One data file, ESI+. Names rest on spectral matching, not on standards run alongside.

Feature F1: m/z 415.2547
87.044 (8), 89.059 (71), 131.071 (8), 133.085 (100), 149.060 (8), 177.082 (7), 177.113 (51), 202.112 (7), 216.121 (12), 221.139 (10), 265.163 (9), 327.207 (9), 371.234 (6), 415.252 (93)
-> Level 3: C18H38O10 | [M+H]+ | Nonaethylene glycol or isomer | OCCOCCOCCOCCOCCOCCOCCOCCOCCO. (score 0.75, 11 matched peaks). Eluted at 2.4 min.
Peak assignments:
  87.044 C4H7O2+
  89.059 C4H9O2+
  131.071 C6H11O3+
  133.085 C6H13O3+
  177.113 C8H17O4+
  221.139 C10H21O5+
  265.163 C12H25O6+
  415.252 precursor

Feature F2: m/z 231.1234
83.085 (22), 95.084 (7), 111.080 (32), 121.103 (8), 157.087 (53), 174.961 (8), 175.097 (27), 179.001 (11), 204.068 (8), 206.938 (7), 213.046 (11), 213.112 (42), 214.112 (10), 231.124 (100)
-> The ion is C11H19O5+. Eluted at 2.5 min.
Peak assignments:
  83.085 C6H11+
  111.080 C7H11O+
  157.087 C8H13O3+ (loss of C3H6O2)
  175.097 C8H15O4+ (loss of C3H4O)
  213.112 C11H17O4+ (loss of H2O)
  231.124 precursor

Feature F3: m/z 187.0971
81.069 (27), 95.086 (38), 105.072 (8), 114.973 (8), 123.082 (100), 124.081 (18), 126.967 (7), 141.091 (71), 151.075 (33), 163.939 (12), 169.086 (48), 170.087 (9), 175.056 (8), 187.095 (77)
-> C9H15O4+; most likely C9H14O4 as [M+H]+. No structure assigned. Eluted at 2.2 min.
Peak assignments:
  81.069 C6H9+
  95.086 C7H11+ (loss of C2H4O4)
  123.082 C8H11O+ (loss of CH2O2 + H2O)
  141.091 C8H13O2+ (loss of CH2O2)
  151.075 C9H11O2+ (loss of 2 H2O)
  169.086 C9H13O3+ (loss of H2O)
  187.095 precursor
Ranked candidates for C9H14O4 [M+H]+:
  3-(7-oxooxepan-2-yl)propanoic acid, O=C(O)CCC1CCCCC(=O)O1, p=6%
  other, p=94%

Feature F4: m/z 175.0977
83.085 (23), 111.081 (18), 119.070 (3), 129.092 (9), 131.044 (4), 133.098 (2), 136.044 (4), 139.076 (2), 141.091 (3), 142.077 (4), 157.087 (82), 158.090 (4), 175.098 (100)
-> Putatively Suberic acid (C8H14O4, [M+H]+): O=C(O)CCCCCCC(=O)O Shorthand FA 8:1;O2. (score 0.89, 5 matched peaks) May be an in-source fragment of F2. Eluted at 2.5 min.
Peak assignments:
  83.085 C6H11+ (loss of C2H4O4)
  111.081 C7H11O+ (loss of CH2O2 + H2O)
  139.076 C8H11O2+ (loss of 2 H2O)
  157.087 C8H13O3+ (loss of H2O)
  175.098 precursor

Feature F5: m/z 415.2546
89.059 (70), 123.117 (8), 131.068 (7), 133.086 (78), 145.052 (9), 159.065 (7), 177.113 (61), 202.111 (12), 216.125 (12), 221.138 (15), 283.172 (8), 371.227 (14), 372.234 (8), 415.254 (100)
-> [M+H]+ of C18H38O10. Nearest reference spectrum Nonaethylene glycol, OCCOCCOCCOCCOCCOCCOCCOCCOCCO; the fit is partial, so an isomer is as likely. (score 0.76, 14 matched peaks). Eluted at 2.4 min.
Peak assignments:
  89.059 C4H9O2+
  133.086 C6H13O3+
  177.113 C8H17O4+
  221.138 C10H21O5+
  371.227 C16H35O9+ (loss of C2H4O)
  415.254 precursor

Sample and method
Sample origin: Homo sapiens
Instrument: maXis
Sample metadata: material: feces
Dataset: Danone fermentation study
Keywords: fecal, fermentation, fermented foods
